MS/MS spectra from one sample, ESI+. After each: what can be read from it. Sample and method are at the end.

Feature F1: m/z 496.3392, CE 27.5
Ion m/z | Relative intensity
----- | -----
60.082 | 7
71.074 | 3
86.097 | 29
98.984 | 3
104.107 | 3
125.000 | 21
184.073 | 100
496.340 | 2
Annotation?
Lipid: LPC 16:0 (C24H50NO7P, [M+H]+). The spectrum gives chain length, not branching or attachment site.
Peaks:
60.082: C3H10N+
86.097: C5H12N+
125.000: C2H6O4P+
184.073: C5H15NO4P+
496.340: C24H51NO7P+ (precursor)

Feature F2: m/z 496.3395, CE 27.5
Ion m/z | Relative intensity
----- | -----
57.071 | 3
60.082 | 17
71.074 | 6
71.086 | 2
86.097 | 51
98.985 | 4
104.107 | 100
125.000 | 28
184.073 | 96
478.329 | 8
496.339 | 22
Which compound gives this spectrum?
Fragments are those of a lysophosphatidylcholine. Mass fits LPC 16:0, C24H50NO7P, as [M+H]+. Branching and the place of the chain on the backbone are not determined.
Peaks:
60.082: C3H10N+
86.097: C5H12N+
104.107: C5H14NO+
125.000: C2H6O4P+
184.073: C5H15NO4P+
478.329: C24H49NO6P+ loss of H2O
496.339: C24H51NO7P+ (precursor)

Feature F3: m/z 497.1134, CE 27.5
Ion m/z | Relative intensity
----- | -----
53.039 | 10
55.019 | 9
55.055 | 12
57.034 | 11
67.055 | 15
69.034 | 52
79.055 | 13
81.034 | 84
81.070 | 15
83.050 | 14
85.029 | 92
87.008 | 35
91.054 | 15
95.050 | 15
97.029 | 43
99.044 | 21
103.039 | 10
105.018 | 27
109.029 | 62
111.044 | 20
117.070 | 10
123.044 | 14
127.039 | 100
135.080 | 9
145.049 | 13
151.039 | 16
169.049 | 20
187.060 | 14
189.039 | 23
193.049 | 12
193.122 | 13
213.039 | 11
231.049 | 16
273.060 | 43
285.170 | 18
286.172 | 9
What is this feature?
Best ion formula, uncertain: C18H25O16+. Estimated probability 0.77.
Peaks:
53.039: C4H5+
55.019: C3H3O+
55.055: C4H7+
57.034: C3H5O+
67.055: C5H7+
69.034: C4H5O+
79.055: C6H7+
81.034: C5H5O+
81.070: C6H9+
83.050: C5H7O+
85.029: C4H5O2+
87.008: C3H3O3+
91.054: C7H7+
95.050: C6H7O+
97.029: C5H5O2+
99.044: C5H7O2+
103.039: C4H7O3+
105.018: C3H5O4+
109.029: C6H5O2+
111.044: C6H7O2+
117.070: C9H9+
123.044: C7H7O2+
127.039: C6H7O3+
135.080: C9H11O+
145.049: C6H9O4+
151.039: C8H7O3+
169.049: C8H9O4+
187.060: C8H11O5+
189.039: C7H9O6+
193.049: C10H9O4+
193.122: C12H17O2+
213.039: C9H9O6+
231.049: C9H11O7+
273.060: C11H13O8+

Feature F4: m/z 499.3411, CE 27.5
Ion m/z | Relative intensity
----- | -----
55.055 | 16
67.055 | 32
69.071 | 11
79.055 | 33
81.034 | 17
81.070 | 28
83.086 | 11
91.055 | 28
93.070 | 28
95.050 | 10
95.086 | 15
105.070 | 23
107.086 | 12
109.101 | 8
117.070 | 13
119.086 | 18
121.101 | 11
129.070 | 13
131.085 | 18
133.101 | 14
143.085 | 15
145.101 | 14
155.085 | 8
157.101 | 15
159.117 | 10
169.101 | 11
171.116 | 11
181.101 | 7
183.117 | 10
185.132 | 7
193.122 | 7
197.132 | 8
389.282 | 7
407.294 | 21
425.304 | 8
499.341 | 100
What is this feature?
Ion formula C31H47O5+; adduct and structure open. Estimated probability 0.99.
Peaks:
55.055: C4H7+
67.055: C5H7+
69.071: C5H9+
79.055: C6H7+
81.034: C5H5O+
81.070: C6H9+
83.086: C6H11+
91.055: C7H7+
93.070: C7H9+
95.050: C6H7O+
95.086: C7H11+
105.070: C8H9+
107.086: C8H11+
109.101: C8H13+
117.070: C9H9+
119.086: C9H11+
121.101: C9H13+
129.070: C10H9+
131.085: C10H11+
133.101: C10H13+
143.085: C11H11+
145.101: C11H13+
155.085: C12H11+
157.101: C12H13+
159.117: C12H15+
169.101: C13H13+
171.116: C13H15+
181.101: C14H13+
183.117: C14H15+
185.132: C14H17+
193.122: C12H17O2+
197.132: C15H17+
407.294: C28H39O2+ loss of C3H8O3
425.304: C28H41O3+ loss of C3H6O2
499.341: C31H47O5+ (precursor)

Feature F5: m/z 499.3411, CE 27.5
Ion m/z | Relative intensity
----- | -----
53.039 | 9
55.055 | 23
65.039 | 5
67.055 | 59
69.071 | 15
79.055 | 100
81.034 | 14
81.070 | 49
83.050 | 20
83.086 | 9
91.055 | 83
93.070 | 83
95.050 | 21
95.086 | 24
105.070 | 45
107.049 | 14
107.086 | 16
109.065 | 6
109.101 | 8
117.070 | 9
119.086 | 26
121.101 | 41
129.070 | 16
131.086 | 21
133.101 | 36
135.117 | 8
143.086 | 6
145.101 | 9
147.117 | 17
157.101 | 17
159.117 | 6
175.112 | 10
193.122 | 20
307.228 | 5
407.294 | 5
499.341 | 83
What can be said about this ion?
Ion formula C31H47O5+; adduct and structure open. Likely class: Steroids and steroid derivatives. Estimated probability 0.99.
Peaks:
53.039: C4H5+
55.055: C4H7+
65.039: C5H5+
67.055: C5H7+
69.071: C5H9+
79.055: C6H7+
81.034: C5H5O+
81.070: C6H9+
83.050: C5H7O+
83.086: C6H11+
91.055: C7H7+
93.070: C7H9+
95.050: C6H7O+
95.086: C7H11+
105.070: C8H9+
107.049: C7H7O+
107.086: C8H11+
109.065: C7H9O+
109.101: C8H13+
117.070: C9H9+
119.086: C9H11+
121.101: C9H13+
129.070: C10H9+
131.086: C10H11+
133.101: C10H13+
135.117: C10H15+
143.086: C11H11+
145.101: C11H13+
147.117: C11H15+
157.101: C12H13+
159.117: C12H15+
175.112: C12H15O+
193.122: C12H17O2+
307.228: C19H31O3+
407.294: C28H39O2+ loss of C3H8O3
499.341: C31H47O5+ (precursor)

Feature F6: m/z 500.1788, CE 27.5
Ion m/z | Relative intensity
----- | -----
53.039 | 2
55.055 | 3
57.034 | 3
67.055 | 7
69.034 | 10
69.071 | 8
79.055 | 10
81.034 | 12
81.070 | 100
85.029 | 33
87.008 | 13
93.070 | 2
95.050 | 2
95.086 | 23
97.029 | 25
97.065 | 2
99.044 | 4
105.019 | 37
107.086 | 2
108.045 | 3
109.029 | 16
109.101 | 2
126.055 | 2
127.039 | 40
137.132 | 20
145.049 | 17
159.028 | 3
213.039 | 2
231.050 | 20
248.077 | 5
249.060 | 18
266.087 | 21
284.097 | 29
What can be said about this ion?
Ion formula C19H34NO12S+; adduct and structure open. Estimated probability 0.96.
Peaks:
67.055: C5H7+
69.034: C4H5O+
69.071: C5H9+
79.055: C6H7+
81.034: C5H5O+
81.070: C6H9+
85.029: C4H5O2+
87.008: C3H3O3+
95.086: C7H11+
97.029: C5H5O2+
105.019: C3H5O4+
109.029: C6H5O2+
127.039: C6H7O3+
137.132: C10H17+
145.049: C6H9O4+
231.050: C9H11O7+
248.077: C9H14NO7+
249.060: C9H13O8+
266.087: C9H16NO8+
284.097: C9H18NO9+

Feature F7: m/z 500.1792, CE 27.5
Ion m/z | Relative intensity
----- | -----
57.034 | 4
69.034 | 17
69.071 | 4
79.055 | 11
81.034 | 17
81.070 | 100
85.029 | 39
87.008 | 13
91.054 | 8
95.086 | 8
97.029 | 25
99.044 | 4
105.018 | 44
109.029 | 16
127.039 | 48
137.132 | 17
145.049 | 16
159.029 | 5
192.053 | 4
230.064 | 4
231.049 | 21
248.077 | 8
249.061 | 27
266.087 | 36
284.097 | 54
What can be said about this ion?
Ion formula C19H34NO12S+; adduct and structure open. Estimated probability 0.96.
Peaks:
69.034: C4H5O+
79.055: C6H7+
81.034: C5H5O+
81.070: C6H9+
85.029: C4H5O2+
87.008: C3H3O3+
91.054: C7H7+
95.086: C7H11+
97.029: C5H5O2+
99.044: C5H7O2+
105.018: C3H5O4+
109.029: C6H5O2+
127.039: C6H7O3+
137.132: C10H17+
145.049: C6H9O4+
159.029: C6H7O5+
230.064: C13H12NOS+
248.077: C9H14NO7+
249.061: C9H13O8+
266.087: C9H16NO8+
284.097: C9H18NO9+

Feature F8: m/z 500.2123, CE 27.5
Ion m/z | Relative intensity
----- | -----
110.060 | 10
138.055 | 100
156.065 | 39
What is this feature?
Best ion formula, uncertain: C23H34NO11+. Estimated probability 0.78.
Peaks:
110.060: C6H8NO+
138.055: C7H8NO2+
156.065: C7H10NO3+

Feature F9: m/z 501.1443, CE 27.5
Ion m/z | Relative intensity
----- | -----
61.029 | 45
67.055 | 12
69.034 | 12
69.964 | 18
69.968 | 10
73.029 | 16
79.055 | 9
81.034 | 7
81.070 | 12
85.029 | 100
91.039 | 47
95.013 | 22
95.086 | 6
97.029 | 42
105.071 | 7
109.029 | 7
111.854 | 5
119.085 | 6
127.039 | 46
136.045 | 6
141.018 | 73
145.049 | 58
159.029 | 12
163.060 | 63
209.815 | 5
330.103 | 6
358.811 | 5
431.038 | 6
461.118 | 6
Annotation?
Ion formula C18H29O16+; adduct and structure open. Likely class: Organooxygen compounds. Estimated probability 1.00.
Peaks:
61.029: C2H5O2+
67.055: C5H7+
69.034: C4H5O+
73.029: C3H5O2+
79.055: C6H7+
81.034: C5H5O+
81.070: C6H9+
85.029: C4H5O2+
91.039: C3H7O3+
95.013: C5H3O2+
95.086: C7H11+
97.029: C5H5O2+
105.071: C8H9+
109.029: C6H5O2+
119.085: C9H11+
127.039: C6H7O3+
141.018: C6H5O4+
145.049: C6H9O4+
159.029: C6H7O5+
163.060: C6H11O5+

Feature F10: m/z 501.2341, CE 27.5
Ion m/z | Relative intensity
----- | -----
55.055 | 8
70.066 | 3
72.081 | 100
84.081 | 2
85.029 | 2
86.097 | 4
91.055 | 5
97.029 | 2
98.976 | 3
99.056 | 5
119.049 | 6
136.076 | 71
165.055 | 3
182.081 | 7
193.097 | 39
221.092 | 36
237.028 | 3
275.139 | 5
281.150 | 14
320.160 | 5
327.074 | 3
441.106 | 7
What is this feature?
C25H33N4O7+; most likely C25H32N4O7 as [M+H]+. No structure assigned. Estimated probability 0.98.
Peaks:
55.055: C4H7+
72.081: C4H10N+
91.055: C7H7+
99.056: C4H7N2O+
119.049: C8H7O+
136.076: C8H10NO+
182.081: C9H12NO3+
193.097: C10H13N2O2+
221.092: C11H13N2O3+
275.139: C15H19N2O3+
281.150: C14H21N2O4+
320.160: C16H22N3O4+
Structure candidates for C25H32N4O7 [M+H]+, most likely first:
CC(C)C(NC(=O)C(Cc1ccc(O)cc1)NC(=O)CN)C(=O)NC(Cc1ccc(O)cc1)C(=O)O (in silico) 22%
something else 78%

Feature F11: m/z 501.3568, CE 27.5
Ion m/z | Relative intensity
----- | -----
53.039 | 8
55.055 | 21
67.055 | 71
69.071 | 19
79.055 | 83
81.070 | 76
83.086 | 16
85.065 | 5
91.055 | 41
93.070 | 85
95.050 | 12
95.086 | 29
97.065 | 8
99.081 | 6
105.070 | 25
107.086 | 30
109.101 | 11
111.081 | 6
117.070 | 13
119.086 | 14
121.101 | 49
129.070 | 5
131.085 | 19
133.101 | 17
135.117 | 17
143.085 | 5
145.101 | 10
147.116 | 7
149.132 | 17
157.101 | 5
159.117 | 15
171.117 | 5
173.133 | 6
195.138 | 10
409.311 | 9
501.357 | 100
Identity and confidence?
Ion formula C31H49O5+; adduct and structure open. Estimated probability 0.91.
Peaks:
53.039: C4H5+
55.055: C4H7+
67.055: C5H7+
69.071: C5H9+
79.055: C6H7+
81.070: C6H9+
83.086: C6H11+
85.065: C5H9O+
91.055: C7H7+
93.070: C7H9+
95.050: C6H7O+
95.086: C7H11+
97.065: C6H9O+
99.081: C6H11O+
105.070: C8H9+
107.086: C8H11+
109.101: C8H13+
111.081: C7H11O+
117.070: C9H9+
119.086: C9H11+
121.101: C9H13+
129.070: C10H9+
131.085: C10H11+
133.101: C10H13+
135.117: C10H15+
143.085: C11H11+
145.101: C11H13+
147.116: C11H15+
149.132: C11H17+
157.101: C12H13+
159.117: C12H15+
171.117: C13H15+
173.133: C13H17+
195.138: C12H19O2+
409.311: C28H41O2+ loss of C3H8O3
501.357: C31H49O5+ (precursor)

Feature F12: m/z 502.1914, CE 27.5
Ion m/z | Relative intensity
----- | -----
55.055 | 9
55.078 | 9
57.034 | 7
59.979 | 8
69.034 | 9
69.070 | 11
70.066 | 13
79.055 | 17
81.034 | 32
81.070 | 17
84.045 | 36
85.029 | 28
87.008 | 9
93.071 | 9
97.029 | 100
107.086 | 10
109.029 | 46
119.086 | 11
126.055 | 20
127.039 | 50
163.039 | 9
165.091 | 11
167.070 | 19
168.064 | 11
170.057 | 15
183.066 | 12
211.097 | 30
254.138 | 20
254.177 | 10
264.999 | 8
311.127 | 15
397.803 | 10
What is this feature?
Ion formula C22H32NO12+; adduct and structure open. Estimated probability 0.99.
Peaks:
55.055: C4H7+
57.034: C3H5O+
69.034: C4H5O+
69.070: C5H9+
70.066: C4H8N+
79.055: C6H7+
81.034: C5H5O+
81.070: C6H9+
84.045: C4H6NO+
85.029: C4H5O2+
87.008: C3H3O3+
93.071: C7H9+
97.029: C5H5O2+
107.086: C8H11+
109.029: C6H5O2+
119.086: C9H11+
126.055: C6H8NO2+
127.039: C6H7O3+
163.039: C9H7O3+
165.091: C10H13O2+
167.070: C9H11O3+
170.057: C8H10O4+•
183.066: C9H11O4+
211.097: C11H15O4+
254.138: C13H20NO4+

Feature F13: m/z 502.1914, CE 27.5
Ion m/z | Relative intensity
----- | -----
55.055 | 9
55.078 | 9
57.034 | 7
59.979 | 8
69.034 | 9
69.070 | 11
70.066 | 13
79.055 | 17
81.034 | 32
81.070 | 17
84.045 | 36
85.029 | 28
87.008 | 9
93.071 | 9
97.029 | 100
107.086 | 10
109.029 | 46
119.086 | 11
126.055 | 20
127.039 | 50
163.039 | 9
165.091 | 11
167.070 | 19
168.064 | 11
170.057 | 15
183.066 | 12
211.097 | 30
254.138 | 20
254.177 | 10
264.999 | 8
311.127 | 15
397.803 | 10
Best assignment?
Ion formula C22H32NO12+; adduct and structure open. Estimated probability 0.99.
Peaks:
55.055: C4H7+
57.034: C3H5O+
69.034: C4H5O+
69.070: C5H9+
70.066: C4H8N+
79.055: C6H7+
81.034: C5H5O+
81.070: C6H9+
84.045: C4H6NO+
85.029: C4H5O2+
87.008: C3H3O3+
93.071: C7H9+
97.029: C5H5O2+
107.086: C8H11+
109.029: C6H5O2+
119.086: C9H11+
126.055: C6H8NO2+
127.039: C6H7O3+
163.039: C9H7O3+
165.091: C10H13O2+
167.070: C9H11O3+
170.057: C8H10O4+•
183.066: C9H11O4+
211.097: C11H15O4+
254.138: C13H20NO4+

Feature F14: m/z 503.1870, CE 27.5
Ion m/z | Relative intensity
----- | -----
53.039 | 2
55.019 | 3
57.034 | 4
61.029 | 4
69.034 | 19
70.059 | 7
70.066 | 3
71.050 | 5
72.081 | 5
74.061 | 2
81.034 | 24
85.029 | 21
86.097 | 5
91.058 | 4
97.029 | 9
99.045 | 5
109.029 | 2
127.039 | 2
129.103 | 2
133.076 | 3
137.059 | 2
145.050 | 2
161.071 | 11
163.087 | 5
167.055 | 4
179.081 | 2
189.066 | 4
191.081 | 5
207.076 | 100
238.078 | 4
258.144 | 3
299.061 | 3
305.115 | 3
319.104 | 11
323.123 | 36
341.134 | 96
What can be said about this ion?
C21H31N2O12+; most likely C21H30N2O12 as [M+H]+. No structure assigned. Estimated probability 0.90.
Peaks:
57.034: C3H5O+
69.034: C4H5O+
71.050: C4H7O+
72.081: C4H10N+
81.034: C5H5O+
85.029: C4H5O2+
86.097: C5H12N+
97.029: C5H5O2+
99.045: C5H7O2+
161.071: C9H9N2O+
163.087: C9H11N2O+
167.055: C5H11O6+
191.081: C10H11N2O2+
207.076: C10H11N2O3+
323.123: C15H19N2O6+
341.134: C15H21N2O7+

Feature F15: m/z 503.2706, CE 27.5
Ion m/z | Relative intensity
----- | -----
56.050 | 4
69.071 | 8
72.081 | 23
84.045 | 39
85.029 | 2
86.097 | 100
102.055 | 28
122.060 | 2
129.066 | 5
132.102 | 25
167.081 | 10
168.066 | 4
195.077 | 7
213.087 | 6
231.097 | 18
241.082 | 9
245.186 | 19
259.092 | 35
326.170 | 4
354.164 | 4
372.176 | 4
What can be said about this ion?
C22H39N4O9+; most likely C22H38N4O9 as [M+H]+. No structure assigned. Estimated probability 0.98.
Peaks:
69.071: C5H9+
72.081: C4H10N+
84.045: C4H6NO+
86.097: C5H12N+
102.055: C4H8NO2+
129.066: C5H9N2O2+
132.102: C6H14NO2+
167.081: C8H11N2O2+
168.066: C8H10NO3+
195.077: C9H11N2O3+
213.087: C9H13N2O4+
231.097: C9H15N2O5+
241.082: C10H13N2O5+
245.186: C12H25N2O3+
259.092: C10H15N2O6+
372.176: C16H26N3O7+

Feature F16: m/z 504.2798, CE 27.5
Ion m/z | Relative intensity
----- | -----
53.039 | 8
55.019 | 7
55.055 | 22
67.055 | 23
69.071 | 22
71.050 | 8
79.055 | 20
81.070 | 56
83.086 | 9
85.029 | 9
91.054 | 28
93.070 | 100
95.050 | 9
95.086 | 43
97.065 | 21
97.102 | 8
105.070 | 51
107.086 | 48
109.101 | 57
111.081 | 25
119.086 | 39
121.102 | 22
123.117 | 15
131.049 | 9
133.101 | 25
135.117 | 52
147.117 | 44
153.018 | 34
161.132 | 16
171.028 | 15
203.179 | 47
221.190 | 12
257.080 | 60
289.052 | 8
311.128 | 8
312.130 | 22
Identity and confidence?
Ion formula C24H42NO10+; adduct and structure open. Estimated probability 0.98.
Peaks:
53.039: C4H5+
55.019: C3H3O+
55.055: C4H7+
67.055: C5H7+
69.071: C5H9+
71.050: C4H7O+
79.055: C6H7+
81.070: C6H9+
83.086: C6H11+
85.029: C4H5O2+
91.054: C7H7+
93.070: C7H9+
95.050: C6H7O+
95.086: C7H11+
97.065: C6H9O+
97.102: C7H13+
105.070: C8H9+
107.086: C8H11+
109.101: C8H13+
111.081: C7H11O+
119.086: C9H11+
121.102: C9H13+
123.117: C9H15+
131.049: C9H7O+
133.101: C10H13+
135.117: C10H15+
147.117: C11H15+
153.018: C7H5O4+
161.132: C12H17+
171.028: C7H7O5+
203.179: C15H23+
221.190: C15H25O+
257.080: C15H13O4+
312.130: C11H22NO9+

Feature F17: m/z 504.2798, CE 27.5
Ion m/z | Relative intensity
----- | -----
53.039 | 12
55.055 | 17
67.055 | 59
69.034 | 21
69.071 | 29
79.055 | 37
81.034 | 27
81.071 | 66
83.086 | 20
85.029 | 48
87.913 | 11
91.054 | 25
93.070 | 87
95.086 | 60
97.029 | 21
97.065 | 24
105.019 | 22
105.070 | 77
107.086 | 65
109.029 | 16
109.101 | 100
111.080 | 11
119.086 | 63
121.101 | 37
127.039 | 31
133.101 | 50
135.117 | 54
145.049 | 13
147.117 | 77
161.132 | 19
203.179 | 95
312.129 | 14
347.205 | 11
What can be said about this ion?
C24H42NO10+; most likely C24H38O10 as [M+NH4]+. No structure assigned. Estimated probability 0.96.
Peaks:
53.039: C4H5+
55.055: C4H7+
67.055: C5H7+
69.034: C4H5O+
69.071: C5H9+
79.055: C6H7+
81.034: C5H5O+
81.071: C6H9+
83.086: C6H11+
85.029: C4H5O2+
91.054: C7H7+
93.070: C7H9+
95.086: C7H11+
97.029: C5H5O2+
97.065: C6H9O+
105.019: C3H5O4+
105.070: C8H9+
107.086: C8H11+
109.029: C6H5O2+
109.101: C8H13+
111.080: C7H11O+
119.086: C9H11+
121.101: C9H13+
127.039: C6H7O3+
133.101: C10H13+
135.117: C10H15+
145.049: C6H9O4+
147.117: C11H15+
161.132: C12H17+
203.179: C15H23+
312.129: C11H22NO9+

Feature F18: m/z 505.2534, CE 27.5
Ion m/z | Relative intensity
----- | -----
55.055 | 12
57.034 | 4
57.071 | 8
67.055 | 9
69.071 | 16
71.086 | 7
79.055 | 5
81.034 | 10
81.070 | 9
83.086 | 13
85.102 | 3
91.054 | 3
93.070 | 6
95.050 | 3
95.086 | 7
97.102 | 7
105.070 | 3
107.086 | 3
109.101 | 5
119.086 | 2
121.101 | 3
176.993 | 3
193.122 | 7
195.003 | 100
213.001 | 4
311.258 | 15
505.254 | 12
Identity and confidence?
C22H43NaO9P+; most likely C22H43O9P as [M+Na]+. No structure assigned. Likely class: Glycerophospholipids. Estimated probability 0.93.
Peaks:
55.055: C4H7+
57.071: C4H9+
67.055: C5H7+
69.071: C5H9+
71.086: C5H11+
79.055: C6H7+
81.034: C5H5O+
81.070: C6H9+
83.086: C6H11+
93.070: C7H9+
95.086: C7H11+
97.102: C7H13+
109.101: C8H13+
193.122: C12H17O2+
195.003: C3H9NaO6P+
311.258: C19H35O3+
505.254: C22H43NaO9P+ (precursor)

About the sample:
Source given for the study: Oenanthe javanica
Instrument: Q Exactive
Dataset: Reference metabolome of Oenanthe javanica, several tissues, redundant spectra removed
